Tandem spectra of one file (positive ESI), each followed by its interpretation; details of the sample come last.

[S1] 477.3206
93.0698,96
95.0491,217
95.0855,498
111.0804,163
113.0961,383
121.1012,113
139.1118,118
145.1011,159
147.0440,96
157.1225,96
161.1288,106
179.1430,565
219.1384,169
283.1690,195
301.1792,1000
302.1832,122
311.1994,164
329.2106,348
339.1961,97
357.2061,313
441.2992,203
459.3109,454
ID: Ion formula C28H45O6+; adduct and structure open. (p = 1.00). It comes off at 2.1 min.
Assigned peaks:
459.3109: C28H43O5+ (H2O lost)
441.2992: C28H41O4+ (2 H2O lost)
329.2106: C21H29O3+
301.1792: C19H25O3+
219.1384: C14H19O2+
179.1430: C12H19O+
157.1225: C9H17O2+
147.0440: C9H7O2+
145.1011: C11H13+
139.1118: C9H15O+
121.1012: C9H13+
113.0961: C7H13O+
111.0804: C7H11O+
95.0855: C7H11+
95.0491: C6H7O+
93.0698: C7H9+

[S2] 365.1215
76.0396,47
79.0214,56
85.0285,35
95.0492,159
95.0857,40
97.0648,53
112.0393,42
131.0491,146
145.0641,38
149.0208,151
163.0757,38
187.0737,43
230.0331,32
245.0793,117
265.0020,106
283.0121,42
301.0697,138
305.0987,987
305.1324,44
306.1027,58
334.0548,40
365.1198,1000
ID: Formula C16H22O8, ion [M+Na]+. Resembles [(E)-3-acetyloxy-6,7-dihydroxy-7-(6-oxo-2,3-dihydropyran-2-yl)hept-4-en-2-yl] acetate (CC(=O)OC(C)C(C=CC(O)C(O)C1CC=CC(=O)O1)OC(C)=O) but not peak for peak; possibly an isomer. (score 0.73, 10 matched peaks). It comes off at 2.1 min.
Assigned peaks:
365.1198: C16H22NaO8+ (precursor)
305.0987: C14H18NaO6+ (C2H4O2 lost)
245.0793: C12H14NaO4+
163.0757: C10H11O2+
149.0208: C6H6NaO3+
145.0641: C10H9O+
97.0648: C6H9O+
95.0492: C6H7O+

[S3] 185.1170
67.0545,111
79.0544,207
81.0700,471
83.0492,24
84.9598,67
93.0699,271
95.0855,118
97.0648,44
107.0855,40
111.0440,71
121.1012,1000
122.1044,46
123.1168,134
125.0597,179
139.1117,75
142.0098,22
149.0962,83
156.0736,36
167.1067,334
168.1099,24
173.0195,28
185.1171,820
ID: Ion formula C10H17O3+; adduct and structure open. (p = 1.00). It comes off at 2.1 min.
Assigned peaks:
185.1171: C10H17O3+ (precursor)
167.1067: C10H15O2+ (H2O lost)
149.0962: C10H13O+ (2 H2O lost)
139.1117: C9H15O+ (CH2O2 lost)
125.0597: C7H9O2+ (C3H8O lost)
123.1168: C9H15+ (CH2O3 lost)
121.1012: C9H13+ (CH2O2 + H2O lost)
111.0440: C6H7O2+ (C4H10O lost)
107.0855: C8H11+ (C2H6O3 lost)
97.0648: C6H9O+ (C4H8O2 lost)
95.0855: C7H11+ (C3H6O3 lost)
93.0699: C7H9+ (C3H8O3 lost)
81.0700: C6H9+
79.0544: C6H7+
67.0545: C5H7+

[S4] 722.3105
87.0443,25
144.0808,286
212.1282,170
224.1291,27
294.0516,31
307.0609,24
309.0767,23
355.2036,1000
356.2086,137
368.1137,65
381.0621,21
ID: Unassigned. It comes off at 2.1 min.

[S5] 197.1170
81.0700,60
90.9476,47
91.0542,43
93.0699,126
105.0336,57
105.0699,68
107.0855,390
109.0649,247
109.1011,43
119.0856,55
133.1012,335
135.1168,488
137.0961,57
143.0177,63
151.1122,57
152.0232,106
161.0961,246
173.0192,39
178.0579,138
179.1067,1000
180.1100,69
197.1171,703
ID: C11H16O3, seen as [M+H]+. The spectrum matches Loliolide, CC1(C)CC(O)CC2(C)OC(=O)C=C12 (MSI level 2). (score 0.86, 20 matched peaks). It comes off at 2.1 min.
Assigned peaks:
197.1171: C11H17O3+ (precursor)
179.1067: C11H15O2+ (H2O lost)
161.0961: C11H13O+ (2 H2O lost)
151.1122: C10H15O+ (CH2O2 lost)
137.0961: C9H13O+ (C2H4O2 lost)
135.1168: C10H15+ (CH2O3 lost)
133.1012: C10H13+ (CH2O2 + H2O lost)
119.0856: C9H11+ (C2H6O3 lost)
109.1011: C8H13+ (C3H4O3 lost)
109.0649: C7H9O+ (C4H8O2 lost)
107.0855: C8H11+ (C3H6O3 lost)
105.0699: C8H9+ (C3H8O3 lost)
93.0699: C7H9+
91.0542: C7H7+
81.0700: C6H9+

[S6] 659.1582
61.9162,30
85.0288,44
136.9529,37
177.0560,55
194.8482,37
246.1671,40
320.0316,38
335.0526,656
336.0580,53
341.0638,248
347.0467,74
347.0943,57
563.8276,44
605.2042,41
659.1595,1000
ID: Ion C29H32NaO16+, likely [M+Na]+ of C29H32O16; structure open. (p = 0.96). It comes off at 2.2 min.
Assigned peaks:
659.1595: C29H32NaO16+ (precursor)
347.0943: C12H20NaO10+
335.0526: C17H12NaO6+
85.0288: C4H5O2+

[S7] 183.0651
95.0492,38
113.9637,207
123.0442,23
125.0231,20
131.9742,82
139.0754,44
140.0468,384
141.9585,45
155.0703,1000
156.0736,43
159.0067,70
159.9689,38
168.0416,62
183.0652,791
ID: Ion formula C9H11O4+; adduct and structure open. May be an in-source fragment. (p = 1.00). It comes off at 2.2 min.
Assigned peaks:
183.0652: C9H11O4+ (precursor)
155.0703: C8H11O3+ (CO lost)
140.0468: C7H8O3+•
139.0754: C8H11O2+ (CO2 lost)

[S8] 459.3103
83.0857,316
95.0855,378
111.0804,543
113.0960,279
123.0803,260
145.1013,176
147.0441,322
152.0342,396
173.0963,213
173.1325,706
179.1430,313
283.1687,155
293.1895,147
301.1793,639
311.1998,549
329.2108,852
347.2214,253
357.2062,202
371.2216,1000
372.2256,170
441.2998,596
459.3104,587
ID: Ion formula C28H43O5+; adduct and structure open. (p = 1.00). It comes off at 2.2 min.
Assigned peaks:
459.3104: C28H43O5+ (precursor)
441.2998: C28H41O4+ (H2O lost)
371.2216: C23H31O4+ (C5H12O lost)
357.2062: C22H29O4+
347.2214: C21H31O4+
329.2108: C21H29O3+
311.1998: C21H27O2+
301.1793: C19H25O3+
283.1687: C19H23O2+
179.1430: C12H19O+
173.1325: C13H17+
173.0963: C12H13O+
147.0441: C9H7O2+
145.1013: C11H13+
123.0803: C8H11O+
113.0960: C7H13O+
111.0804: C7H11O+
95.0855: C7H11+
83.0857: C6H11+

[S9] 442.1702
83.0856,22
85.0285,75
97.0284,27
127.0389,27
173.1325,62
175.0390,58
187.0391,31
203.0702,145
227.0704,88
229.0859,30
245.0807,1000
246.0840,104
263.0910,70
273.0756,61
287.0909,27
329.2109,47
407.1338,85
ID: Level 3: C20H24O10 | [M+NH4]+ | Praeroside II or isomer | CC1(C)Oc2ccc3ccc(=O)oc3c2C(O)C1OC1OC(CO)C(O)C(O)C1O. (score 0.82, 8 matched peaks). It comes off at 2.2 min.
Assigned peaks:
263.0910: C14H15O5+
245.0807: C14H13O4+
229.0859: C14H13O3+
227.0704: C14H11O3+
203.0702: C12H11O3+
85.0285: C4H5O2+

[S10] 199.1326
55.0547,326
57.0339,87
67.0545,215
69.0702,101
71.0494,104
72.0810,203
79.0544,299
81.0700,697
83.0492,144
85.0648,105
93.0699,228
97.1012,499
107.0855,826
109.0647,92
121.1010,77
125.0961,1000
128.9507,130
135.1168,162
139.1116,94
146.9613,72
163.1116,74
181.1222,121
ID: Ion formula C11H19O3+; adduct and structure open. (p = 1.00). It comes off at 2.3 min.
Assigned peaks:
181.1222: C11H17O2+ (H2O lost)
163.1116: C11H15O+ (2 H2O lost)
139.1116: C9H15O+ (C2H4O2 lost)
135.1168: C10H15+ (CH2O2 + H2O lost)
125.0961: C8H13O+ (C3H6O2 lost)
121.1010: C9H13+ (C2H6O3 lost)
109.0647: C7H9O+ (C4H10O2 lost)
107.0855: C8H11+ (C3H8O3 lost)
97.1012: C7H13+
93.0699: C7H9+
85.0648: C5H9O+
83.0492: C5H7O+
81.0700: C6H9+
79.0544: C6H7+
71.0494: C4H7O+
69.0702: C5H9+
67.0545: C5H7+
57.0339: C3H5O+
55.0547: C4H7+

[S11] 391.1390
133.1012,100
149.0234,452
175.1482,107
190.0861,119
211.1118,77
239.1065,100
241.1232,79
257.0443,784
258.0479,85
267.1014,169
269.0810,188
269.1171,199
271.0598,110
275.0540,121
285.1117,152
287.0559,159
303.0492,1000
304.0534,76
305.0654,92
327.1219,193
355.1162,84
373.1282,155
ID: Formula C20H22O8 ([M+H]+), rings plus double bonds: 10. No structure assigned. It comes off at 2.3 min.
Assigned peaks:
373.1282: C20H21O7+ (H2O lost)
355.1162: C20H19O6+ (2 H2O lost)
327.1219: C19H19O5+ (CH2O2 + H2O lost)
305.0654: C15H13O7+ (C5H10O lost)
303.0492: C15H11O7+ (C5H12O lost)
287.0559: C15H11O6+
285.1117: C17H17O4+
275.0540: C14H11O6+
271.0598: C15H11O5+
269.1171: C17H17O3+
269.0810: C16H13O4+
267.1014: C17H15O3+
257.0443: C14H9O5+
241.1232: C16H17O2+
239.1065: C16H15O2+
211.1118: C15H15O+
175.1482: C13H19+
149.0234: C8H5O3+
133.1012: C10H13+

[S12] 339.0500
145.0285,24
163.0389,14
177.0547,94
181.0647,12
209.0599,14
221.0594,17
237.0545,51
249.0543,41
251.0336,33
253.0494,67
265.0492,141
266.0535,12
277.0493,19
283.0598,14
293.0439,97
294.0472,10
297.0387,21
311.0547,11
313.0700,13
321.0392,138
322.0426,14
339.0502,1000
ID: Ion formula C18H11O7+; adduct and structure open. (p = 1.00). It comes off at 2.3 min.
Assigned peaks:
339.0502: C18H11O7+ (precursor)
311.0547: C17H11O6+ (CO lost)
297.0387: C16H9O6+ (C2H2O lost)
293.0439: C17H9O5+ (CH2O2 lost)
283.0598: C16H11O5+ (C2O2 lost)
277.0493: C17H9O4+ (CH2O3 lost)
265.0492: C16H9O4+ (C2H2O3 lost)
253.0494: C15H9O4+ (C3H2O3 lost)
249.0543: C16H9O3+ (C2H2O4 lost)
237.0545: C15H9O3+
221.0594: C15H9O2+
209.0599: C14H9O2+
145.0285: C9H5O2+

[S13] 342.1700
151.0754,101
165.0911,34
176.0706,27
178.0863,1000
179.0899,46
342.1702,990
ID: Ion formula C20H24NO4+; adduct and structure open. (p = 1.00). It comes off at 2.4 min.
Assigned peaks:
342.1702: C20H24NO4+ (precursor)
178.0863: C10H12NO2+
151.0754: C9H11O2+

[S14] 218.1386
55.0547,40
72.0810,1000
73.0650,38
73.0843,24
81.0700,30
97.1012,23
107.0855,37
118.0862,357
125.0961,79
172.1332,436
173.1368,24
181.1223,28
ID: Ion formula C10H20NO4+; adduct and structure open. (p = 1.00). It comes off at 2.4 min.
Assigned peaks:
172.1332: C9H18NO2+ (CH2O2 lost)
125.0961: C8H13O+ (C2H7NO3 lost)
118.0862: C5H12NO2+
72.0810: C4H10N+
55.0547: C4H7+

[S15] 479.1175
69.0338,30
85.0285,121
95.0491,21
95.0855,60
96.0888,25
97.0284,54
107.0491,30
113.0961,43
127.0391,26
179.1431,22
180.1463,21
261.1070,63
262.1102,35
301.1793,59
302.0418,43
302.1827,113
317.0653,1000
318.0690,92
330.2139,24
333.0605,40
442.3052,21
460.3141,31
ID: [M+H]+ of C22H22O12. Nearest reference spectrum Isorhamnetin-3-O-glucoside, COc1cc(-c2oc3cc(O)cc(O)c3c(=O)c2OC2OC(CO)C(O)C(O)C2O)ccc1O; the fit is partial, so an isomer is as likely. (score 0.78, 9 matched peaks). It comes off at 2.4 min.
Assigned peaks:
317.0653: C16H13O7+
127.0391: C6H7O3+
97.0284: C5H5O2+
85.0285: C4H5O2+
69.0338: C4H5O+

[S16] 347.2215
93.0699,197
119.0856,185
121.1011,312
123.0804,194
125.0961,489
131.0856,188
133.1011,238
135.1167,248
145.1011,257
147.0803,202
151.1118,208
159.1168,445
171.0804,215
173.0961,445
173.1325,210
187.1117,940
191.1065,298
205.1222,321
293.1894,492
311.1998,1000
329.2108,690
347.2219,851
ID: Ion formula C21H31O4+; adduct and structure open. (p = 1.00). It comes off at 2.4 min.
Assigned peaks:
347.2219: C21H31O4+ (precursor)
329.2108: C21H29O3+ (H2O lost)
311.1998: C21H27O2+ (2 H2O lost)
293.1894: C21H25O+ (3 H2O lost)
205.1222: C13H17O2+
191.1065: C12H15O2+
187.1117: C13H15O+
173.1325: C13H17+
173.0961: C12H13O+
171.0804: C12H11O+
159.1168: C12H15+
151.1118: C10H15O+
147.0803: C10H11O+
145.1011: C11H13+
135.1167: C10H15+
133.1011: C10H13+
131.0856: C10H11+
125.0961: C8H13O+
123.0804: C8H11O+
121.1011: C9H13+
119.0856: C9H11+
93.0699: C7H9+

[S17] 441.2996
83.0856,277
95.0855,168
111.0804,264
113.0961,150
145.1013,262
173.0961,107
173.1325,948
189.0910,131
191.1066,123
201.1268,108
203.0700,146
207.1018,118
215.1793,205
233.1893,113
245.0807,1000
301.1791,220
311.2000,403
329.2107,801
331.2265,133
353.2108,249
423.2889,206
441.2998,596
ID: Tentative composition C28H41O4+. (p = 0.87). It comes off at 2.4 min.
Assigned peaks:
441.2998: C28H41O4+ (precursor)
423.2889: C28H39O3+ (H2O lost)
353.2108: C23H29O3+ (C5H12O lost)
331.2265: C21H31O3+
329.2107: C21H29O3+
311.2000: C21H27O2+
301.1791: C19H25O3+
245.0807: C14H13O4+
233.1893: C16H25O+
215.1793: C16H23+
207.1018: C12H15O3+
203.0700: C12H11O3+
201.1268: C14H17O+
191.1066: C12H15O2+
189.0910: C12H13O2+
173.1325: C13H17+
173.0961: C12H13O+
145.1013: C11H13+
113.0961: C7H13O+
111.0804: C7H11O+
95.0855: C7H11+
83.0856: C6H11+

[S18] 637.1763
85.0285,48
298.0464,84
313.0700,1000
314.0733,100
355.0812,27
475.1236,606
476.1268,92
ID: Level 2: Germanasim E | C29H32O16 | [M+H]+ | COc1c2c(cc3occ(-c4ccc(OC5OC(COC6OC(CO)C(O)C(O)C6O)C(O)C(O)C5O)cc4)c(=O)c13)OCO2 A positional isomer or stereoisomer could give the same spectrum. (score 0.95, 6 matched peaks). It comes off at 2.5 min.
Assigned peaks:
475.1236: C23H23O11+
355.0812: C19H15O7+
313.0700: C17H13O6+

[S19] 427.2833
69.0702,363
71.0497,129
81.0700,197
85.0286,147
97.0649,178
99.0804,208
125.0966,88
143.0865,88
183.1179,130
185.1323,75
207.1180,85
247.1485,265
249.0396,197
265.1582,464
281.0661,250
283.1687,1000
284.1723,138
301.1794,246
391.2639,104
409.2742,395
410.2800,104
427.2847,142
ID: Ion formula C27H39O4+; adduct and structure open. (p = 0.96). It comes off at 2.5 min.
Assigned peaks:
427.2847: C27H39O4+ (precursor)
409.2742: C27H37O3+ (H2O lost)
391.2639: C27H35O2+ (2 H2O lost)
301.1794: C19H25O3+
283.1687: C19H23O2+
265.1582: C19H21O+
207.1180: C16H15+
185.1323: C14H17+
143.0865: C11H11+
125.0966: C8H13O+
99.0804: C6H11O+
97.0649: C6H9O+
85.0286: C4H5O2+
81.0700: C6H9+
71.0497: C4H7O+
69.0702: C5H9+

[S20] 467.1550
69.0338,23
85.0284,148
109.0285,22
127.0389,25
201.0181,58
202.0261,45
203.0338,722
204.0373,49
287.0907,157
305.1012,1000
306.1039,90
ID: Ion C22H27O11+, likely [M+H]+ of C22H26O11; structure open. Likely class: Coumarins and derivatives. (p = 1.00). It comes off at 2.5 min.
Possible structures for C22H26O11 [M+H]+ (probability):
CC(C)(OC1OC(CO)C(O)C(O)C1O)C(O)COc1c2ccoc2cc2oc(=O)ccc12, p=27%
CC(C)(OC1OC(CO)C(O)C(O)C1O)C(O)COc1c2occc2cc2ccc(=O)oc12, p=4%
something else, p=69%
Assigned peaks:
305.1012: C16H17O6+
287.0907: C16H15O5+
203.0338: C11H7O4+
85.0284: C4H5O2+

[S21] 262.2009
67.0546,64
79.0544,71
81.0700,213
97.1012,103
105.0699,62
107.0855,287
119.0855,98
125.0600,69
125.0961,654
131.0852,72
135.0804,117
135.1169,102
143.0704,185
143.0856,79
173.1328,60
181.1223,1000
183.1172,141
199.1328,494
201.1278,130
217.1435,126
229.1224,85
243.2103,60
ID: Ion C13H28NO4+, likely [M+NH4]+ of C13H24O4; structure open. (p = 0.95). It comes off at 2.5 min.
Possible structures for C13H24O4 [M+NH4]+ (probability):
ethyl homononactate, CCOC(=O)C(C)C1CCC(CC(O)CC)O1, p=45%
something else, p=55%
Assigned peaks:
217.1435: C11H21O4+ (C2H7N lost)
199.1328: C11H19O3+ (C2H9NO lost)
181.1223: C11H17O2+ (C2H11NO2 lost)
173.1328: C13H17+ (H11NO4 lost)
143.0856: C11H11+
143.0704: C7H11O3+
135.1169: C10H15+
135.0804: C9H11O+
131.0852: C10H11+
125.0961: C8H13O+
125.0600: C7H9O2+
119.0855: C9H11+
107.0855: C8H11+
105.0699: C8H9+
97.1012: C7H13+
81.0700: C6H9+
79.0544: C6H7+
67.0546: C5H7+

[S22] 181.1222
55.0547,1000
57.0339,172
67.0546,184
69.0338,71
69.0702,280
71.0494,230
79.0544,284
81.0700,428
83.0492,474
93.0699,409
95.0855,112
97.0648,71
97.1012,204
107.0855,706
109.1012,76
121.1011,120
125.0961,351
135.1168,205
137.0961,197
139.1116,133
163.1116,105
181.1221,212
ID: Ion formula C11H17O2+; adduct and structure open. (p = 1.00). It comes off at 2.5 min.
Assigned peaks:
181.1221: C11H17O2+ (precursor)
163.1116: C11H15O+ (H2O lost)
139.1116: C9H15O+ (C2H2O lost)
137.0961: C9H13O+ (C2H4O lost)
135.1168: C10H15+ (CH2O2 lost)
125.0961: C8H13O+ (C3H4O lost)
121.1011: C9H13+ (C2H4O2 lost)
109.1012: C8H13+ (C3H4O2 lost)
107.0855: C8H11+ (C3H6O2 lost)
97.1012: C7H13+ (C4H4O2 lost)
97.0648: C6H9O+ (C5H8O lost)
95.0855: C7H11+ (C4H6O2 lost)
93.0699: C7H9+ (C4H8O2 lost)
83.0492: C5H7O+ (C6H10O lost)
81.0700: C6H9+
79.0544: C6H7+
71.0494: C4H7O+
69.0702: C5H9+
69.0338: C4H5O+
67.0546: C5H7+
57.0339: C3H5O+
55.0547: C4H7+

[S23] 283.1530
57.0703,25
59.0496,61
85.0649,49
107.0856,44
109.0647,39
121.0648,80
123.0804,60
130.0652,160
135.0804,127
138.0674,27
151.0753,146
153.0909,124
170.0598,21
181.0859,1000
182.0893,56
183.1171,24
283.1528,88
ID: Ion formula C15H23O5+; adduct and structure open. (p = 0.99). It comes off at 2.5 min.
Assigned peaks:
283.1528: C15H23O5+ (precursor)
181.0859: C10H13O3+
153.0909: C9H13O2+
151.0753: C9H11O2+
135.0804: C9H11O+
123.0804: C8H11O+
121.0648: C8H9O+
107.0856: C8H11+
85.0649: C5H9O+
59.0496: C3H7O+

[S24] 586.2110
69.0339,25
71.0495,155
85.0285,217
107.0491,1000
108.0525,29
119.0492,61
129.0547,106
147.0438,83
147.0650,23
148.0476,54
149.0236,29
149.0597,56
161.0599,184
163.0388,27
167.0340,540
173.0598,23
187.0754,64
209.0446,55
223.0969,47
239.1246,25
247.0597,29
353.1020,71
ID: Ion C26H36NO14+, likely [M+NH4]+ of C26H32O14; structure open. (p = 0.98). It comes off at 2.5 min.
Assigned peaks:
223.0969: C12H15O4+
209.0446: C10H9O5+
187.0754: C12H11O2+
167.0340: C8H7O4+
161.0599: C10H9O2+
149.0597: C9H9O2+
147.0438: C9H7O2+
129.0547: C6H9O3+
119.0492: C8H7O+
107.0491: C7H7O+
85.0285: C4H5O2+
71.0495: C4H7O+

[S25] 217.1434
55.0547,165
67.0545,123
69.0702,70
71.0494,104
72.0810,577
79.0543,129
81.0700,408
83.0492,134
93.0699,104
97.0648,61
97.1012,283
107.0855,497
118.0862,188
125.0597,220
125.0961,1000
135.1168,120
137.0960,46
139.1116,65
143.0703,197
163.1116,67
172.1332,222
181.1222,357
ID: Ion C11H21O4+, likely [M+H]+ of C11H20O4; structure open. (p = 0.92). It comes off at 2.5 min.
Possible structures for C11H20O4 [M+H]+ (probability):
CCC(O)CC1CCC(C(C)C(=O)O)O1, p=21%
CC(O)C(C)C1CCC(C(C)C(=O)O)O1 (in silico), p=9%
4,6-dihydroxy-3,5,7,8-tetramethyloxocan-2-one, CC1OC(=O)C(C)C(O)C(C)C(O)C1C, p=5%
4-hydroxy-7-[(2R)-2-hydroxybutyl]-3-methyloxepan-2-one, CCC(O)CC1CCC(O)C(C)C(=O)O1, p=3%
something else, p=62%
Assigned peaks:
181.1222: C11H17O2+ (2 H2O lost)
163.1116: C11H15O+ (3 H2O lost)
143.0703: C7H11O3+ (C4H10O lost)
139.1116: C9H15O+ (C2H6O3 lost)
137.0960: C9H13O+ (C2H8O3 lost)
135.1168: C10H15+ (CH6O4 lost)
125.0961: C8H13O+ (C3H8O3 lost)
107.0855: C8H11+
97.1012: C7H13+
97.0648: C6H9O+
93.0699: C7H9+
83.0492: C5H7O+
81.0700: C6H9+
79.0543: C6H7+
71.0494: C4H7O+
69.0702: C5H9+
67.0545: C5H7+
55.0547: C4H7+

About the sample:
Mass spectrometer: Q-Exactive plus
Study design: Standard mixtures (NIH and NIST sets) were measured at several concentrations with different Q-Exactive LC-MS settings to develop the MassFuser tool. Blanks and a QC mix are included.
Run type: standard
Dose: concentration level 1
Material: NIH standard mixture
Method: MS1 resolution 17K, TOP8
Study: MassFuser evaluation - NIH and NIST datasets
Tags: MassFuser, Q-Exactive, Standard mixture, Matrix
